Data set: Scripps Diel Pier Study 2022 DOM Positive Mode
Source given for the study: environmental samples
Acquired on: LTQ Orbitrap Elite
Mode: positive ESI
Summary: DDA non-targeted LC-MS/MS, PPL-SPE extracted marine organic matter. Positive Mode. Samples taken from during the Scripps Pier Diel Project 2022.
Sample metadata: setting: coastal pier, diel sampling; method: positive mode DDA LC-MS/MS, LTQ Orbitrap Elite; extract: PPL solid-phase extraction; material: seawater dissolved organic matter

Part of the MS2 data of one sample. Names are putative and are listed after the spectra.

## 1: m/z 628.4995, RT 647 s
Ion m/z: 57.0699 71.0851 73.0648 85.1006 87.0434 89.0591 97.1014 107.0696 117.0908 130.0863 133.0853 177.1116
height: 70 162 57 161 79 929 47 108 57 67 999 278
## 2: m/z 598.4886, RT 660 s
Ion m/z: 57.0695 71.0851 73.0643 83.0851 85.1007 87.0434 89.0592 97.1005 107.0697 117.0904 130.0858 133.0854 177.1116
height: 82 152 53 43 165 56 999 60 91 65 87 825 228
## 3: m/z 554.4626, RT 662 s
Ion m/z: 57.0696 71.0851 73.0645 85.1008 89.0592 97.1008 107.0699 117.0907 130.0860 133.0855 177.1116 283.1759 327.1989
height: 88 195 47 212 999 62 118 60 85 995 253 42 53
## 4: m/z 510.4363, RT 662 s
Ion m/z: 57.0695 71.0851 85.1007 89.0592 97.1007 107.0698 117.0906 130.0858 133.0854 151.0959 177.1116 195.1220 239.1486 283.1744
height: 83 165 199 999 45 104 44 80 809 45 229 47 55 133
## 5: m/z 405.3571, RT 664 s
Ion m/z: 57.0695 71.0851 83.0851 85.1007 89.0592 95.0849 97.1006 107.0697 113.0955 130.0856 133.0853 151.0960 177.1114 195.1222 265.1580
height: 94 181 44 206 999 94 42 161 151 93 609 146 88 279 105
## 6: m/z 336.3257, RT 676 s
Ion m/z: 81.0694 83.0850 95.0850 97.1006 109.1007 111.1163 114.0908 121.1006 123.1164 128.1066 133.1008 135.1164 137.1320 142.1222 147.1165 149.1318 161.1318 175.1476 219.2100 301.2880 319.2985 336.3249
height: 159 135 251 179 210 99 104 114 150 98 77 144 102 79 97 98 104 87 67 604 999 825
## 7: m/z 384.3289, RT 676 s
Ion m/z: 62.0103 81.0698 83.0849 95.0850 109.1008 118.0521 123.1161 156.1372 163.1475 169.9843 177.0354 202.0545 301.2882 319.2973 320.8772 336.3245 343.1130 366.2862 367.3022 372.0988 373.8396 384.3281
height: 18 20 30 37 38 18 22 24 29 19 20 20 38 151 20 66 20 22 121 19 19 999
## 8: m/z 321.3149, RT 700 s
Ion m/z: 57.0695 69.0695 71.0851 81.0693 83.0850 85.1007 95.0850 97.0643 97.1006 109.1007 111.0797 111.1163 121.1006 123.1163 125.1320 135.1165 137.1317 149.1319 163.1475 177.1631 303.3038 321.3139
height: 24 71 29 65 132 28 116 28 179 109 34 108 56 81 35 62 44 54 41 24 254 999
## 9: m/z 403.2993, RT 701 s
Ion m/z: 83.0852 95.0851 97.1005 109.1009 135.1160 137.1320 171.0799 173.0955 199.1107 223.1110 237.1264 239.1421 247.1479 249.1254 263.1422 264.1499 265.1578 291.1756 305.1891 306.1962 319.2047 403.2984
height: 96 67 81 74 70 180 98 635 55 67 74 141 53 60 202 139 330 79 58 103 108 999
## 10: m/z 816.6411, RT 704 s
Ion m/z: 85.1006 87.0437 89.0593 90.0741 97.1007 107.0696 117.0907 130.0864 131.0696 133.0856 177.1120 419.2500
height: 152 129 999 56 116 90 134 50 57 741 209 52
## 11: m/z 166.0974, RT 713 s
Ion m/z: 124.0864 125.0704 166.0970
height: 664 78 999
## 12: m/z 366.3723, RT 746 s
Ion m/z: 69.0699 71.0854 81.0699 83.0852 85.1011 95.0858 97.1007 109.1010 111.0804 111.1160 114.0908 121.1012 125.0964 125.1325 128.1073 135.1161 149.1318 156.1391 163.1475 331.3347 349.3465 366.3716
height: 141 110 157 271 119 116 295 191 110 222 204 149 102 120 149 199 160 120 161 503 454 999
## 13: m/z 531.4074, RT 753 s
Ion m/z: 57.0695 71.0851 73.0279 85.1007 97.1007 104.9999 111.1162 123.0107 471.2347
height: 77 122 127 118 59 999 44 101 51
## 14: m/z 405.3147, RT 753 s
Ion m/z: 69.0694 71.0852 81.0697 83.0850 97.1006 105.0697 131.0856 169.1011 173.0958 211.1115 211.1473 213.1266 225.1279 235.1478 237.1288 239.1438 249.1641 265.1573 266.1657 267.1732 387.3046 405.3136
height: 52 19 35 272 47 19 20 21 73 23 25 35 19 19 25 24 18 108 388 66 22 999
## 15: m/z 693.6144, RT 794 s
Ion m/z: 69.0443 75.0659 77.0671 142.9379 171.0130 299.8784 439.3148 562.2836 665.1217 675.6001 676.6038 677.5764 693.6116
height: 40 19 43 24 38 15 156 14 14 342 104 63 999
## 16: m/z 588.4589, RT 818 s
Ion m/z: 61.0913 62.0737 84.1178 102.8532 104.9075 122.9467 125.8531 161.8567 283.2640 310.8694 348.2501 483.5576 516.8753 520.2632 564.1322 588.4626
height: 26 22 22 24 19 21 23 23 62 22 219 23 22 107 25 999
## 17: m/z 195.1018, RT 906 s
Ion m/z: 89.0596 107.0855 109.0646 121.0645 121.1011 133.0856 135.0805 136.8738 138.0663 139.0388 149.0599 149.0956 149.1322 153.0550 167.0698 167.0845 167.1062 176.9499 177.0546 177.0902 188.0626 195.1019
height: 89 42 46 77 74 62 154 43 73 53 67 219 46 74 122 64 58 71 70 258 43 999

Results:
1 (628.4995): The ion is C32H70NO10+.
Peak assignments: m/z 57.0699 C4H9+; m/z 71.0851 C5H11+; m/z 73.0648 C4H9O+; m/z 85.1006 C6H13+; m/z 87.0434 C4H7O2+; m/z 89.0591 C4H9O2+; m/z 97.1014 C7H13+; m/z 107.0696 C4H11O3+; m/z 117.0908 C6H13O2+; m/z 133.0853 C6H13O3+; m/z 177.1116 C8H17O4+
2 (598.4886): The ion is C31H68NO9+. Class: Organooxygen compounds.
Peak assignments: m/z 57.0695 C4H9+; m/z 71.0851 C5H11+; m/z 73.0643 C4H9O+; m/z 83.0851 C6H11+; m/z 85.1007 C6H13+; m/z 87.0434 C4H7O2+; m/z 97.1005 C7H13+; m/z 107.0697 C4H11O3+; m/z 117.0904 C6H13O2+
3 (554.4626): The ion is C29H64NO8+. Class: Organooxygen compounds.
Peak assignments: m/z 57.0696 C4H9+; m/z 71.0851 C5H11+; m/z 73.0645 C4H9O+; m/z 85.1008 C6H13+; m/z 97.1008 C7H13+; m/z 107.0699 C4H11O3+; m/z 117.0907 C6H13O2+; m/z 327.1989 C14H31O8+
4 (510.4363): Likely formula C27H56O7 ([M+NH4]+, ion C27H60NO7+).
Possible structures for C27H56O7 [M+NH4]+ (probability): CCCCCCCCCCCCCCCOCCOCCOCCOCCOCCOCCO 0.50; something else 0.50
Peak assignments: m/z 57.0695 C4H9+; m/z 71.0851 C5H11+; m/z 85.1007 C6H13+; m/z 97.1007 C7H13+; m/z 107.0698 C4H11O3+; m/z 117.0906 C6H13O2+; m/z 151.0959 C6H15O4+; m/z 195.1220 C8H19O5+; m/z 239.1486 C10H23O6+; m/z 283.1744 C12H27O7+
5 (405.3571): Likely formula C23H48O5 ([M+H]+, ion C23H49O5+). Class: Organooxygen compounds.
Possible structures for C23H48O5 [M+H]+ (probability): 2-[2-[2-(2-pentadecoxyethoxy)ethoxy]ethoxy]ethanol, CCCCCCCCCCCCCCCOCCOCCOCCOCCO 0.30; CC(C)CCCC(C)CCCC(C)CCOCCOCCOCCOCCO 0.04; something else 0.66
Peak assignments: m/z 57.0695 C4H9+; m/z 71.0851 C5H11+; m/z 83.0851 C6H11+; m/z 85.1007 C6H13+; m/z 95.0849 C7H11+; m/z 97.1006 C7H13+; m/z 107.0697 C4H11O3+; m/z 113.0955 C7H13O+; m/z 151.0960 C6H15O4+; m/z 195.1222 C8H19O5+
6 (336.3257): The ion is C22H42NO+.
Peak assignments: m/z 81.0694 C6H9+; m/z 83.0850 C6H11+; m/z 95.0850 C7H11+; m/z 97.1006 C7H13+; m/z 109.1007 C8H13+; m/z 111.1163 C8H15+; m/z 114.0908 C6H12NO+; m/z 121.1006 C9H13+; m/z 123.1164 C9H15+; m/z 128.1066 C7H14NO+; m/z 133.1008 C10H13+; m/z 135.1164 C10H15+; m/z 137.1320 C10H17+; m/z 142.1222 C8H16NO+; m/z 147.1165 C11H15+; m/z 149.1318 C11H17+; m/z 161.1318 C12H17+; m/z 175.1476 C13H19+; m/z 219.2100 C16H27+; m/z 301.2880 C22H37+ (H2O + NH3 lost); m/z 319.2985 C22H39O+ (NH3 lost); m/z 336.3249 C22H42NO+ (precursor)
7 (384.3289): Tentative composition C23H46NOS+.
Peak assignments: m/z 81.0698 C6H9+; m/z 83.0849 C6H11+; m/z 95.0850 C7H11+; m/z 109.1008 C8H13+; m/z 123.1161 C9H15+; m/z 156.1372 C9H18NO+; m/z 163.1475 C12H19+; m/z 301.2882 C22H37+ (CH9NOS lost); m/z 319.2973 C22H39O+ (CH7NS lost); m/z 336.3245 C22H42NO+ (CH4S lost); m/z 367.3022 C23H43OS+ (NH3 lost); m/z 384.3281 C23H46NOS+ (precursor)
8 (321.3149): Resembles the [M+H-H2O]+ spectrum of FA 18:1 (m/z 265.2526); the precursor differs by +C4H8. That gives C22H41O+. Reads as C4H8 more (longer chain).
Peak assignments: m/z 57.0695 C4H9+; m/z 69.0695 C5H9+; m/z 71.0851 C5H11+; m/z 81.0693 C6H9+; m/z 83.0850 C6H11+; m/z 85.1007 C6H13+; m/z 95.0850 C7H11+; m/z 97.0643 C6H9O+; m/z 97.1006 C7H13+; m/z 109.1007 C8H13+; m/z 111.0797 C7H11O+; m/z 111.1163 C8H15+; m/z 121.1006 C9H13+; m/z 123.1163 C9H15+; m/z 125.1320 C9H17+; m/z 135.1165 C10H15+; m/z 137.1317 C10H17+; m/z 149.1319 C11H17+; m/z 163.1475 C12H19+; m/z 177.1631 C13H21+; m/z 303.3038 C22H39+ (H2O lost); m/z 321.3139 C22H41O+ (precursor)
9 (403.2993): Level 4: C29H39O+.
Peak assignments: m/z 83.0852 C6H11+; m/z 95.0851 C7H11+; m/z 97.1005 C7H13+; m/z 109.1009 C8H13+; m/z 135.1160 C10H15+; m/z 137.1320 C10H17+; m/z 171.0799 C12H11O+; m/z 173.0955 C12H13O+; m/z 199.1107 C14H15O+; m/z 223.1110 C16H15O+; m/z 237.1264 C17H17O+; m/z 239.1421 C17H19O+; m/z 247.1479 C19H19+; m/z 263.1422 C19H19O+; m/z 264.1499 C19H20O+•; m/z 265.1578 C19H21O+; m/z 305.1891 C22H25O+ (C7H14 lost); m/z 306.1962 C22H26O+•; m/z 319.2047 C23H27O+ (C6H12 lost); m/z 403.2984 C29H39O+ (precursor)
10 (816.6411): Likely formula C42H86O13 ([M+NH4]+, ion C42H90NO13+). Class: Organooxygen compounds.
Possible structures for C42H86O13 [M+NH4]+ (probability): CCCCCCCCCCCCCCCCCCOCCOCCOCCOCCOCCOCCOCCOCCOCCOCCOCCOCCO 0.30; something else 0.70
Peak assignments: m/z 85.1006 C6H13+; m/z 87.0437 C4H7O2+; m/z 89.0593 C4H9O2+; m/z 97.1007 C7H13+; m/z 107.0696 C4H11O3+; m/z 117.0907 C6H13O2+; m/z 131.0696 C6H11O3+; m/z 133.0856 C6H13O3+; m/z 177.1120 C8H17O4+
11 (166.0974): Likely formula C8H11N3O ([M+H]+, ion C8H12N3O+). Class: Organonitrogen compounds.
Possible structures for C8H11N3O [M+H]+ (probability): N-(4,6-dimethylpyrimidin-2-yl)acetamide, CC(=O)Nc1nc(C)cc(C)n1 0.05; N-(2,5-dimethylpyrimidin-4-yl)acetamide, CC(=O)Nc1nc(C)ncc1C (in silico) 0.05; something else 0.90
Peak assignments: m/z 124.0864 C6H10N3+ (C2H2O lost); m/z 125.0704 C6H9N2O+ (C2H3N lost); m/z 166.0970 C8H12N3O+ (precursor)
12 (366.3723): Likely formula C24H47NO ([M+H]+, ion C24H48NO+). Class: Fatty Acyls.
Peak assignments: m/z 69.0699 C5H9+; m/z 71.0854 C5H11+; m/z 81.0699 C6H9+; m/z 83.0852 C6H11+; m/z 85.1011 C6H13+; m/z 95.0858 C7H11+; m/z 97.1007 C7H13+; m/z 109.1010 C8H13+; m/z 111.0804 C7H11O+; m/z 111.1160 C8H15+; m/z 114.0908 C6H12NO+; m/z 121.1012 C9H13+; m/z 125.0964 C8H13O+; m/z 125.1325 C9H17+; m/z 128.1073 C7H14NO+; m/z 135.1161 C10H15+; m/z 149.1318 C11H17+; m/z 163.1475 C12H19+; m/z 331.3347 C24H43+ (H2O + NH3 lost); m/z 366.3716 C24H48NO+ (precursor)
13 (531.4074): C30H58O5S, [M+H]+: CCCCCCCCCCCCOC(=O)CCSCCC(=O)OCCCCCCC(O)CCCCC or an isomer (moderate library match). Chain, branch and double-bond positions are not determined.
Peak assignments: m/z 71.0851 C5H11+; m/z 73.0279 C3H5O2+; m/z 85.1007 C6H13+; m/z 97.1007 C7H13+; m/z 104.9999 C3H5O2S+; m/z 111.1162 C8H15+; m/z 123.0107 C3H7O3S+
14 (405.3147): Tentative composition C29H41O+.
Peak assignments: m/z 69.0694 C5H9+; m/z 71.0852 C5H11+; m/z 81.0697 C6H9+; m/z 83.0850 C6H11+; m/z 97.1006 C7H13+; m/z 105.0697 C8H9+; m/z 131.0856 C10H11+; m/z 169.1011 C13H13+; m/z 173.0958 C12H13O+; m/z 211.1115 C15H15O+; m/z 211.1473 C16H19+; m/z 213.1266 C15H17O+; m/z 235.1478 C18H19+; m/z 265.1573 C19H21O+; m/z 266.1657 C19H22O+•; m/z 267.1732 C19H23O+; m/z 405.3136 C29H41O+ (precursor)
15 (693.6144): Unassigned.
16 (588.4589): Unknown.
17 (195.1018): Likely formula C11H14O3 ([M+H]+, ion C11H15O3+).
Peak assignments: m/z 107.0855 C8H11+ (C3H4O3 lost); m/z 109.0646 C7H9O+ (C4H6O2 lost); m/z 121.0645 C8H9O+ (C3H6O2 lost); m/z 121.1011 C9H13+ (C2H2O3 lost); m/z 135.0805 C9H11O+ (C2H4O2 lost); m/z 138.0663 C8H10O2+•; m/z 139.0388 C7H7O3+ (C4H8 lost); m/z 149.0599 C9H9O2+ (C2H6O lost); m/z 149.0956 C10H13O+ (CH2O2 lost); m/z 167.0698 C9H11O3+ (C2H4 lost); m/z 167.1062 C10H15O2+ (CO lost); m/z 177.0902 C11H13O2+ (H2O lost); m/z 195.1019 C11H15O3+ (precursor)
